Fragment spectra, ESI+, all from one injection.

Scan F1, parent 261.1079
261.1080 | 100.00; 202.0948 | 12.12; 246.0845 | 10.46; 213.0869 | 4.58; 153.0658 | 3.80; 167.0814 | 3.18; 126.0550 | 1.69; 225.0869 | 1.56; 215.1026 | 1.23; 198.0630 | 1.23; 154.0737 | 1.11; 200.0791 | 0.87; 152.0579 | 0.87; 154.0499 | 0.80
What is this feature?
Ion C10H17N2O6+, likely [M+H]+ of C10H16N2O6; structure open. Class: Carboxylic acids and derivatives. Elutes at 0.6 min.
Peaks:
- 126.0550 = C6H8NO2+
- 153.0658 = C7H9N2O2+
- 154.0499 = C7H8NO3+
- 167.0814 = C8H11N2O2+
- 198.0630 = C8H10N2O4+•
- 213.0869 = C9H13N2O4+
- 215.1026 = C9H15N2O4+
- 225.0869 = C10H13N2O4+
- 246.0845 = C9H14N2O6+•
- 261.1080 = C10H17N2O6+ precursor
Candidates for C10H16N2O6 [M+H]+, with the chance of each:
- COC1=C(N)CC(O)(CO)C(O)C1=NCC(=O)O (in silico): 0.12
- COC1=C(N)C(O)C(O)(CO)CC1=NCC(=O)O (in silico): 0.07
- none of these: 0.81

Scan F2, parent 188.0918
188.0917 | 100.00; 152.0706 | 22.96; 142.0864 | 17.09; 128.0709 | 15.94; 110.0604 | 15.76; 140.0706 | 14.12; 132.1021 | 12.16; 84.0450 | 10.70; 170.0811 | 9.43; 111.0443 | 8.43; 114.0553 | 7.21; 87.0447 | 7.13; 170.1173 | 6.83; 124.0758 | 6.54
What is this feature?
Ion C8H14NO4+, likely [M+H]+ of C8H13NO4; structure open. Elutes at 0.6 min.
Peaks:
- 84.0450 = C4H6NO+
- 87.0447 = C4H7O2+
- 110.0604 = C6H8NO+
- 111.0443 = C6H7O2+
- 114.0553 = C5H8NO2+
- 124.0758 = C7H10NO+
- 128.0709 = C6H10NO2+
- 132.1021 = C6H14NO2+
- 140.0706 = C7H10NO2+
- 142.0864 = C7H12NO2+
- 152.0706 = C8H10NO2+
- 170.0811 = C8H12NO3+
- 188.0917 = C8H14NO4+ precursor

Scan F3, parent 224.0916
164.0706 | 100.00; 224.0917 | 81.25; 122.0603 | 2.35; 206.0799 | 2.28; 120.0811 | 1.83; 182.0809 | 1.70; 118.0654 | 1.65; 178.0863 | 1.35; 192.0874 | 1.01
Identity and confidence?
Ion formula C11H14NO4+; adduct and structure open. Elutes at 0.9 min.
Peaks:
- 164.0706 = C9H10NO2+
- 224.0917 = C11H14NO4+ precursor

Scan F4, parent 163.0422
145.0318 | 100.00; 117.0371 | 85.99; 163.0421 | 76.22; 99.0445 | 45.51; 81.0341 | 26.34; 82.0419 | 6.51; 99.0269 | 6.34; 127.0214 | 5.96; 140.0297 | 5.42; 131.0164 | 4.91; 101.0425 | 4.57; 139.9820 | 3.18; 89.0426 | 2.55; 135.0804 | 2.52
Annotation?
Ion formula C6H11O3S+; adduct and structure open. Elutes at 1.0 min.
Peaks:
- 81.0341 = C5H5O+
- 99.0269 = C5H7S+
- 99.0445 = C5H7O2+
- 101.0425 = C5H9S+
- 117.0371 = C5H9OS+
- 127.0214 = C6H7OS+
- 131.0164 = C5H7O2S+
- 145.0318 = C6H9O2S+
- 163.0421 = C6H11O3S+ precursor
Candidates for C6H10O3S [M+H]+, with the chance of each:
- C[S+]([O-])CCC=CC(=O)O (in silico): 0.14
- none of these: 0.86

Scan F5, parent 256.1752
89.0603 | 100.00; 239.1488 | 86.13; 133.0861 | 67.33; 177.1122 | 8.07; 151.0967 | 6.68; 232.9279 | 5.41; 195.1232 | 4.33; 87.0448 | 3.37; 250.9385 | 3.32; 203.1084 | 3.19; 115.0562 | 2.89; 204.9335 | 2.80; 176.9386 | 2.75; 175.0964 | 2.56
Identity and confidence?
Best structure, with high confidence: pentaethylene glycol, OCCOCCOCCOCCOCCO (C10H22O6, [M+NH4]+). Class: Organooxygen compounds. Elutes at 1.1 min.
Peaks:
- 89.0603 = C4H9O2+ (piece *CCOCCO)
- 151.0967 = C6H15O4+ (piece *OCCOCCOCCO)
- 177.1122 = C8H17O4+ (piece *CCOCCOCCOCCO)
- 195.1232 = C8H19O5+ (piece *OCCOCCOCCOCCO)
- 239.1488 = C10H23O6+
Candidates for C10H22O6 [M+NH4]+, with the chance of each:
- pentaethylene glycol, OCCOCCOCCOCCOCCO: 0.91
- none of these: 0.09

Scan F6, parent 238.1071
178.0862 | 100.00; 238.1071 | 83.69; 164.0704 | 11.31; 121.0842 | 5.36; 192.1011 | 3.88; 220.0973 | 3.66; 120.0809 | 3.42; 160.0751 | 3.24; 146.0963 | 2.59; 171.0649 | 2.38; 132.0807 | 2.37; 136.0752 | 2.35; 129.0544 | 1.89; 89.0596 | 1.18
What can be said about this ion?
Ion C12H16NO4+, likely [M+H]+ of C12H15NO4; structure open. Elutes at 1.2 min.
Peaks:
- 164.0704 = C9H10NO2+
- 178.0862 = C10H12NO2+
- 238.1071 = C12H16NO4+ precursor

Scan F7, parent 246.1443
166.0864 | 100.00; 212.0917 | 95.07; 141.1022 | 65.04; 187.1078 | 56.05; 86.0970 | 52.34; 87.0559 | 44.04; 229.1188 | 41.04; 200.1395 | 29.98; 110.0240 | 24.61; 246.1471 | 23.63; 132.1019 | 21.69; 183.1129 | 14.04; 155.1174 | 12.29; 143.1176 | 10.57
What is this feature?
Ion C10H20N3O4+, likely [M+H]+ of C10H19N3O4; structure open. Class: Carboxylic acids and derivatives. Elutes at 1.7 min.
Peaks:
- 86.0970 = C5H12N+
- 87.0559 = C3H7N2O+
- 110.0240 = C5H4NO2+
- 132.1019 = C6H14NO2+
- 141.1022 = C7H13N2O+
- 143.1176 = C7H15N2O+
- 155.1174 = C8H15N2O+
- 166.0864 = C9H12NO2+
- 183.1129 = C9H15N2O2+
- 187.1078 = C8H15N2O3+
- 200.1395 = C9H18N3O2+
- 229.1188 = C10H17N2O4+
- 246.1471 = C10H20N3O4+ precursor
Candidates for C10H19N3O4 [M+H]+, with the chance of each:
- Asparaginyl-Isoleucine, CCC(C)C(NC(=O)C(N)CC(N)=O)C(=O)O: 0.18
- Asn-Leu, CC(C)CC(NC(=O)C(N)CC(N)=O)C(=O)O: 0.04
- none of these: 0.78

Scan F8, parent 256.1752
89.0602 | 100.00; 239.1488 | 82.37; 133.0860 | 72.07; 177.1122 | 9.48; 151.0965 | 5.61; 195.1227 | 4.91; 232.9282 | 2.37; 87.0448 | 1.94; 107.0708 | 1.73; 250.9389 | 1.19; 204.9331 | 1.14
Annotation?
Best structure, with high confidence: pentaethylene glycol, OCCOCCOCCOCCOCCO (C10H22O6, [M+NH4]+). Elutes at 1.8 min.
Peaks:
- 89.0602 = C4H9O2+ (piece *CCOCCO)
- 151.0965 = C6H15O4+ (piece *OCCOCCOCCO)
- 177.1122 = C8H17O4+ (piece *CCOCCOCCOCCO)
- 195.1227 = C8H19O5+ (piece *OCCOCCOCCOCCO)
- 239.1488 = C10H23O6+
Candidates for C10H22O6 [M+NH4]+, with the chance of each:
- pentaethylene glycol, OCCOCCOCCOCCOCCO: 0.91
- none of these: 0.09

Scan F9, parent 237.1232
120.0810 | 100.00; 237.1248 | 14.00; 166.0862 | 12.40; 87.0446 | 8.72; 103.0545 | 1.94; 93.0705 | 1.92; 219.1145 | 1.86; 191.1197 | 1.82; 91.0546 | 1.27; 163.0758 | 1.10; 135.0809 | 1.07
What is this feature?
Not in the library, but it fragments like N-acetylphenylalanine (CC(=O)NC(Cc1ccccc1)C(=O)O) offset by +29.0265 = +CH3N. That gives C12H16N2O3 ([M+H]+). The link is tentative. Elutes at 2.0 min.
Peaks:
- 91.0546 = C7H7+
- 93.0705 = C7H9+
- 103.0545 = C8H7+
- 120.0810 = C8H10N+
- 166.0862 = C9H12NO2+
- 237.1248 = C12H17N2O3+ precursor

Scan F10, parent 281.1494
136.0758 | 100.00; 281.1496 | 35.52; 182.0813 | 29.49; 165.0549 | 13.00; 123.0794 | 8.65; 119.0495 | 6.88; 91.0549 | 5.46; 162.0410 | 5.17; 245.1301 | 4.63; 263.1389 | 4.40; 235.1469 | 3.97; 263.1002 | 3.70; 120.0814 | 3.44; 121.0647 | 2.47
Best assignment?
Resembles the [M+H]+ spectrum of Gly-Tyr (NCC(=O)NC(Cc1ccc(O)cc1)C(=O)O, m/z 239.1026); the precursor differs by +C3H6. Formula C14H20N2O4, [M+H]+. Treat the relationship as a lead only. Elutes at 2.0 min.
Peaks:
- 91.0549 = C7H7+
- 119.0495 = C8H7O+
- 136.0758 = C8H10NO+
- 165.0549 = C9H9O3+
- 182.0813 = C9H12NO3+
- 281.1496 = C14H21N2O4+ precursor

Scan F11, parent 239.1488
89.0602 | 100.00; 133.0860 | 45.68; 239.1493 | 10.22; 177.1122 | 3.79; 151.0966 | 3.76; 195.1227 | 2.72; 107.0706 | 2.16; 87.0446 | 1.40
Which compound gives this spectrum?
Ion formula C10H23O6+; adduct and structure open. Class: Organooxygen compounds. Possibly formed in the source. Elutes at 2.1 min.
Peaks:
- 89.0602 = C4H9O2+
- 239.1493 = C10H23O6+ precursor

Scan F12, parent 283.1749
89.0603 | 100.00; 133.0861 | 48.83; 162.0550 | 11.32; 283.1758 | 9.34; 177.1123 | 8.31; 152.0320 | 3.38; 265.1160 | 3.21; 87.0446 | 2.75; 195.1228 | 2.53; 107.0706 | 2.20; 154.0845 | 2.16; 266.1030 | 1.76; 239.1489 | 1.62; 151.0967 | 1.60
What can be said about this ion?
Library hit: Hexaethylene glycol; C12H26O7; [M+H]+; OCCOCCOCCOCCOCCOCCO. Elutes at 2.4 min.
Peaks:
- 87.0446 = C4H7O2+
- 89.0603 = C4H9O2+ (piece *CCOCCO)
- 151.0967 = C6H15O4+ (piece *OCCOCCOCCO)
- 177.1123 = C8H17O4+ (piece *CCOCCOCCOCCO)
- 195.1228 = C8H19O5+ (piece *OCCOCCOCCOCCO)
- 239.1489 = C10H23O6+
- 283.1758 = C12H27O7+ precursor

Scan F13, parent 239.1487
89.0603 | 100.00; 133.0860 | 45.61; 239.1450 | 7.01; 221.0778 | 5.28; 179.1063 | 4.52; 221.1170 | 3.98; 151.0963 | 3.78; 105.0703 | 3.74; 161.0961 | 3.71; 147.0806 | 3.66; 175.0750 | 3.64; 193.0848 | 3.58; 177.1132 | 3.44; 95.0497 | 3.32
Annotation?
Ion formula C10H23O6+; adduct and structure open. Class: Organooxygen compounds. Possibly formed in the source. Elutes at 2.7 min.
Peaks:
- 89.0603 = C4H9O2+

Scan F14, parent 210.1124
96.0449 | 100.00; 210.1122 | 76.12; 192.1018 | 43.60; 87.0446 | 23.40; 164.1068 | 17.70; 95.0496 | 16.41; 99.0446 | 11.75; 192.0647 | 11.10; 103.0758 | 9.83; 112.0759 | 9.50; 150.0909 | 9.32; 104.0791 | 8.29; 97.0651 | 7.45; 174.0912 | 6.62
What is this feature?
Ion formula C11H16NO3+; adduct and structure open. Elutes at 2.8 min.
Peaks:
- 87.0446 = C4H7O2+
- 95.0496 = C6H7O+
- 96.0449 = C5H6NO+
- 97.0651 = C6H9O+
- 99.0446 = C5H7O2+
- 103.0758 = C5H11O2+
- 112.0759 = C6H10NO+
- 150.0909 = C9H12NO+
- 164.1068 = C10H14NO+
- 174.0912 = C11H12NO+
- 192.1018 = C11H14NO2+
- 210.1122 = C11H16NO3+ precursor

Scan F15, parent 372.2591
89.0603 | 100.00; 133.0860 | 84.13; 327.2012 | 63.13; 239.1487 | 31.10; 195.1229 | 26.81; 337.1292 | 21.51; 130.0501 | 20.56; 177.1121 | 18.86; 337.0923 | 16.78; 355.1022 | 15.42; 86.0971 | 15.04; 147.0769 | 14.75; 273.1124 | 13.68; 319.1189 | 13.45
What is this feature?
Ion formula C16H38NO8+; adduct and structure open. Class: Organooxygen compounds. Elutes at 2.8 min.
Peaks:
- 89.0603 = C4H9O2+
- 177.1121 = C8H17O4+
- 195.1229 = C8H19O5+
- 239.1487 = C10H23O6+
- 327.2012 = C14H31O8+

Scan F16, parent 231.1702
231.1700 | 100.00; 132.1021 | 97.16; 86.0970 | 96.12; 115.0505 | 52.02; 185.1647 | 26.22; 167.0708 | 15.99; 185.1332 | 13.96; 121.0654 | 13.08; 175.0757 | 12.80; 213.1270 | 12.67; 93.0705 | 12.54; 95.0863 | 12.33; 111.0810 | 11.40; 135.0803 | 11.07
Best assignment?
Ion C11H23N2O3+, likely [M+H]+ of C11H22N2O3; structure open. Elutes at 2.9 min.
Peaks:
- 86.0970 = C5H12N+
- 93.0705 = C7H9+
- 95.0863 = C7H11+
- 111.0810 = C7H11O+
- 115.0505 = C4H7N2O2+
- 121.0654 = C8H9O+
- 132.1021 = C6H14NO2+
- 135.0803 = C9H11O+
- 185.1647 = C10H21N2O+
- 231.1700 = C11H23N2O3+ precursor

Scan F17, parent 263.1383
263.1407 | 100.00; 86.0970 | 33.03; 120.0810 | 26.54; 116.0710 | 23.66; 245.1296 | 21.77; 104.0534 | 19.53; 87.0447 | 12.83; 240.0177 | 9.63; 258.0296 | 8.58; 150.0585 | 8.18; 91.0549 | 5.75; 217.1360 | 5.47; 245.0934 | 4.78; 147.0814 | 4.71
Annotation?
Best ion formula, uncertain: C14H19N2O3+. Elutes at 2.9 min.
Peaks:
- 86.0970 = C5H12N+
- 87.0447 = C4H7O2+
- 91.0549 = C7H7+
- 116.0710 = C5H10NO2+
- 120.0810 = C8H10N+
- 147.0814 = C10H11O+
- 245.1296 = C14H17N2O2+
- 263.1407 = C14H19N2O3+ precursor

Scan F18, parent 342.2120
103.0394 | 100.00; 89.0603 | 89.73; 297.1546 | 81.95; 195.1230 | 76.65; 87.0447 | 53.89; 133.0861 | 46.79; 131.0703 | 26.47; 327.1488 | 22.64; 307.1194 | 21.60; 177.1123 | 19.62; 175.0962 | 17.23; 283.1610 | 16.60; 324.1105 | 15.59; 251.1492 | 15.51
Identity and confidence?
Ion C14H32NO8+, likely [M+NH4]+ of C14H28O8; structure open. Elutes at 2.9 min.
Peaks:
- 87.0447 = C4H7O2+
- 89.0603 = C4H9O2+
- 103.0394 = C4H7O3+
- 131.0703 = C6H11O3+
- 175.0962 = C8H15O4+
- 177.1123 = C8H17O4+
- 195.1230 = C8H19O5+
- 251.1492 = C11H23O6+
- 297.1546 = C12H25O8+

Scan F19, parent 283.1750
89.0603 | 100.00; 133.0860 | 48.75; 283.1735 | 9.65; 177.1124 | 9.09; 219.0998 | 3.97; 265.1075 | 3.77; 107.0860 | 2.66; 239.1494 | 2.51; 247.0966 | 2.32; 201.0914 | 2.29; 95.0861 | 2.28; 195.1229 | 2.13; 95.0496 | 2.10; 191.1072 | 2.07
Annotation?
Tentative: Hexaethylene glycol (C12H26O7, [M+H]+), C(COCCO)OCCOCCOCCOCCO, or a close isomer. Elutes at 3.1 min.
Peaks:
- 89.0603 = C4H9O2+
- 177.1124 = C8H17O4+
- 195.1229 = C8H19O5+
- 239.1494 = C10H23O6+
- 283.1735 = C12H27O7+ precursor

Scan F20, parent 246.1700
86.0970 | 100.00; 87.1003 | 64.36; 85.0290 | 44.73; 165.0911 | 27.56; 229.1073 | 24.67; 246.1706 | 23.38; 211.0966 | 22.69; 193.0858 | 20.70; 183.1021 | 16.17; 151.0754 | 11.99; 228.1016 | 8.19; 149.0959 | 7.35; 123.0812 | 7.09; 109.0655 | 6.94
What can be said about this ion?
Ion formula C12H24NO4+; adduct and structure open. Class: Carboxylic acids and derivatives. Elutes at 3.1 min.
Peaks:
- 85.0290 = C4H5O2+
- 86.0970 = C5H12N+
- 109.0655 = C7H9O+
- 123.0812 = C8H11O+
- 149.0959 = C10H13O+
- 151.0754 = C9H11O2+
- 165.0911 = C10H13O2+
- 183.1021 = C10H15O3+
- 246.1706 = C12H24NO4+ precursor

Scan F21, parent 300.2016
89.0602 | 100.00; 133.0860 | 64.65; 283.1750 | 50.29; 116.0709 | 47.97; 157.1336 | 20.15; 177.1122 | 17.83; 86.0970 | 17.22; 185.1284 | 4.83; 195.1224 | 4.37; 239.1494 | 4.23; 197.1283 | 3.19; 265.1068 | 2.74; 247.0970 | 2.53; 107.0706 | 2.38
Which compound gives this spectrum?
Ion formula C12H30NO7+; adduct and structure open. Class: Organooxygen compounds. Elutes at 3.1 min.
Peaks:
- 89.0602 = C4H9O2+
- 195.1224 = C8H19O5+
- 239.1494 = C10H23O6+
- 283.1750 = C12H27O7+

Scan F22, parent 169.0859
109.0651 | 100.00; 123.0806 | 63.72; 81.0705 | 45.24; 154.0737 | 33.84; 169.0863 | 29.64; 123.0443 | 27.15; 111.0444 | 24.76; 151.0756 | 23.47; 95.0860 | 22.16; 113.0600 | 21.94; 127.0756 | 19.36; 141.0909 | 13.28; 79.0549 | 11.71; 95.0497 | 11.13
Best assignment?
Ion formula C9H13O3+; adduct and structure open. Elutes at 3.1 min.
Peaks:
- 79.0549 = C6H7+
- 81.0705 = C6H9+
- 95.0497 = C6H7O+
- 95.0860 = C7H11+
- 109.0651 = C7H9O+
- 111.0444 = C6H7O2+
- 113.0600 = C6H9O2+
- 123.0443 = C7H7O2+
- 123.0806 = C8H11O+
- 127.0756 = C7H11O2+
- 141.0909 = C8H13O2+
- 151.0756 = C9H11O2+
- 169.0863 = C9H13O3+ precursor
Candidates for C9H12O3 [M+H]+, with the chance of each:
- 3-methyl-2-(3-oxobutyl)-2H-furan-5-one, CC(=O)CCC1OC(=O)C=C1C: 0.09
- Epoxyoxophorone, CC1(C)CC(=O)C2OC2(C)C1=O: 0.04
- 2-(3-oxobutyl)cyclopentane-1,3-dione, CC(=O)CCC1C(=O)CCC1=O: 0.03
- CC(=O)CCC1=C(C)COC1=O (in silico): 0.03
- none of these: 0.81

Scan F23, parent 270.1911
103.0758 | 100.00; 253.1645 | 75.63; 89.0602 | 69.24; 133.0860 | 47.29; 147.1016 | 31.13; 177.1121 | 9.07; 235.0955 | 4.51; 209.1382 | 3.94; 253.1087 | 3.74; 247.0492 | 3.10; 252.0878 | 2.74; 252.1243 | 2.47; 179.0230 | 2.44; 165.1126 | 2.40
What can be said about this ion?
Best structure, with high confidence: 2,5,8,11,14-Pentaoxahexadecan-16-ol, COCCOCCOCCOCCOCCO (C11H24O6, [M+NH4]+). Class: Organooxygen compounds. Elutes at 3.1 min.
Peaks:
- 89.0602 = C4H9O2+
- 103.0758 = C5H11O2+ (piece *CCOCCOC)
- 147.1016 = C7H15O3+ (piece *CCOCCOCCOC)
- 177.1121 = C8H17O4+
- 253.1645 = C11H25O6+
Candidates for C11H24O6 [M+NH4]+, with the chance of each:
- 2,5,8,11,14-Pentaoxahexadecan-16-ol, COCCOCCOCCOCCOCCO: 0.95
- none of these: 0.05

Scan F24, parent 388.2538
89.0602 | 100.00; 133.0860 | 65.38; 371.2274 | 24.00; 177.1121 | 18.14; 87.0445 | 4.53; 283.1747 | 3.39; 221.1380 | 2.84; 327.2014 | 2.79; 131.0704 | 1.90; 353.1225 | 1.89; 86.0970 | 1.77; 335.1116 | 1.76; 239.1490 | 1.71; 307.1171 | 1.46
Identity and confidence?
Best structure, with high confidence: Octaethylene glycol, OCCOCCOCCOCCOCCOCCOCCOCCO (C16H34O9, [M+NH4]+). Class: Organooxygen compounds. Elutes at 3.3 min.
Peaks:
- 87.0445 = C4H7O2+
- 89.0602 = C4H9O2+ (piece *CCOCCO)
- 177.1121 = C8H17O4+ (piece *CCOCCOCCOCCO)
- 371.2274 = C16H35O9+
Candidates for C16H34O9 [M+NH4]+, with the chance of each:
- Octaethylene glycol, OCCOCCOCCOCCOCCOCCOCCOCCO: 0.91
- none of these: 0.09

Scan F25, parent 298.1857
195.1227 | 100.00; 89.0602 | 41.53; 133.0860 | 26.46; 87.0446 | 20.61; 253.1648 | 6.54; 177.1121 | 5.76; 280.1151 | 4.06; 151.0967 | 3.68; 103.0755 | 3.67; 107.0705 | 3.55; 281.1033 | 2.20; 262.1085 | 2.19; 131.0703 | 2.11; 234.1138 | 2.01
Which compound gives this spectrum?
Ion C12H28NO7+, likely [M+NH4]+ of C12H24O7; structure open. Elutes at 3.3 min.
Peaks:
- 87.0446 = C4H7O2+
- 89.0602 = C4H9O2+
- 177.1121 = C8H17O4+
- 195.1227 = C8H19O5+
- 253.1648 = C11H25O6+
Candidates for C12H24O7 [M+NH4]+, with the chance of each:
- O=CCOCCOCCOCCOCCOCCO: 0.40
- COC(=O)CCOCCOCCOCCOCCO: 0.04
- CC(C)(OCCOCCOCCOCCO)C(=O)O (in silico): 0.03
- none of these: 0.53

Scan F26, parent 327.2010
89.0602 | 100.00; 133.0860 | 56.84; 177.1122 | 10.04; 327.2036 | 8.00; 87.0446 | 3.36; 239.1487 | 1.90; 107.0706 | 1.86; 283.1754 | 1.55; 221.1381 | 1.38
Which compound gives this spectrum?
Ion formula C14H31O8+; adduct and structure open. Class: Organooxygen compounds. Elutes at 3.3 min.
Peaks:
- 89.0602 = C4H9O2+
- 177.1122 = C8H17O4+
- 327.2036 = C14H31O8+ precursor

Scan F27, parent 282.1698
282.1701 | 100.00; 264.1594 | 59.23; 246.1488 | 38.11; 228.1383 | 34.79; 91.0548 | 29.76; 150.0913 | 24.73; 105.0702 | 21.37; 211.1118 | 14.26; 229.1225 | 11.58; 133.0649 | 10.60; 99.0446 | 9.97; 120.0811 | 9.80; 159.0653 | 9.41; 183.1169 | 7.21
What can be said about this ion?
Ion formula C15H24NO4+; adduct and structure open. Elutes at 3.3 min.
Peaks:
- 91.0548 = C7H7+
- 99.0446 = C5H7O2+
- 105.0702 = C8H9+
- 120.0811 = C8H10N+
- 133.0649 = C9H9O+
- 150.0913 = C9H12NO+
- 159.0653 = C7H11O4+
- 183.1169 = C14H15+
- 211.1118 = C15H15O+
- 228.1383 = C15H18NO+
- 229.1225 = C15H17O2+
- 246.1488 = C15H20NO2+
- 264.1594 = C15H22NO3+
- 282.1701 = C15H24NO4+ precursor

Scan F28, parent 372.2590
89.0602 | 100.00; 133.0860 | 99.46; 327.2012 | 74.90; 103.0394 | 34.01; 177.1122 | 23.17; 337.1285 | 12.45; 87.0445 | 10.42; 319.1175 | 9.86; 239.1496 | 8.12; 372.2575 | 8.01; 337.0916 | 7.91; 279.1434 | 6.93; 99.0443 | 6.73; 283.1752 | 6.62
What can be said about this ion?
Ion C16H38NO8+, likely [M+NH4]+ of C16H34O8; structure open. Elutes at 3.3 min.
Peaks:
- 87.0445 = C4H7O2+
- 89.0602 = C4H9O2+
- 99.0443 = C5H7O2+
- 103.0394 = C4H7O3+
- 177.1122 = C8H17O4+
- 239.1496 = C10H23O6+
- 283.1752 = C12H27O7+
- 327.2012 = C14H31O8+
- 372.2575 = C16H38NO8+ precursor
Candidates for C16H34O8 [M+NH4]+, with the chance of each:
- CCOCCOCCOCCOCCOCCOCCOCCO: 0.20
- none of these: 0.80

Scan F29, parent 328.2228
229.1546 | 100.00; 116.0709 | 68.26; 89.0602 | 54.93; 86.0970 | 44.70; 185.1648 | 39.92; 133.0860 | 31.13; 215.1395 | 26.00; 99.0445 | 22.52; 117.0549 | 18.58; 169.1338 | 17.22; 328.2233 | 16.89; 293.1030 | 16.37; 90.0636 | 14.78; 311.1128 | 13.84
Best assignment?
Ion C16H30N3O4+, likely [M+H]+ of C16H29N3O4; structure open. Elutes at 3.4 min.
Peaks:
- 86.0970 = C5H12N+
- 99.0445 = C5H7O2+
- 116.0709 = C5H10NO2+
- 117.0549 = C5H9O3+
- 169.1338 = C9H17N2O+
- 185.1648 = C10H21N2O+
- 215.1395 = C10H19N2O3+
- 229.1546 = C11H21N2O3+
- 328.2233 = C16H30N3O4+ precursor
Candidates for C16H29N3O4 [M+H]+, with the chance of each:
- Diprotin B, CC(C)CC(NC(=O)C1CCCN1C(=O)C(N)C(C)C)C(=O)O: 0.15
- Ile-Pro-Val, CCC(C)C(N)C(=O)N1CCCC1C(=O)NC(C(=O)O)C(C)C: 0.03
- CCC(C)C(NC(=O)C1CCCN1C(=O)C(N)C(C)C)C(=O)O: 0.03
- none of these: 0.79

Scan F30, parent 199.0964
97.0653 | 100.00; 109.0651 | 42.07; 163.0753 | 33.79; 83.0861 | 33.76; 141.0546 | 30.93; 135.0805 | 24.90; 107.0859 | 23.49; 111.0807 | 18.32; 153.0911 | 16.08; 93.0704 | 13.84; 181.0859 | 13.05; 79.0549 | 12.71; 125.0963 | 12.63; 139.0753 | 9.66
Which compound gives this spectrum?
Ion C10H15O4+, likely [M+H]+ of C10H14O4; structure open. Elutes at 3.4 min.
Peaks:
- 79.0549 = C6H7+
- 83.0861 = C6H11+
- 93.0704 = C7H9+
- 97.0653 = C6H9O+
- 107.0859 = C8H11+
- 109.0651 = C7H9O+
- 111.0807 = C7H11O+
- 125.0963 = C8H13O+
- 135.0805 = C9H11O+
- 139.0753 = C8H11O2+
- 141.0546 = C7H9O3+
- 153.0911 = C9H13O2+
- 163.0753 = C10H11O2+
- 181.0859 = C10H13O3+

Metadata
Source given for the study: environmental samples
MS platform: Q Exactive
Sample: method: DDA acquisition, positive mode; material: seawater dissolved organic matter
Dataset: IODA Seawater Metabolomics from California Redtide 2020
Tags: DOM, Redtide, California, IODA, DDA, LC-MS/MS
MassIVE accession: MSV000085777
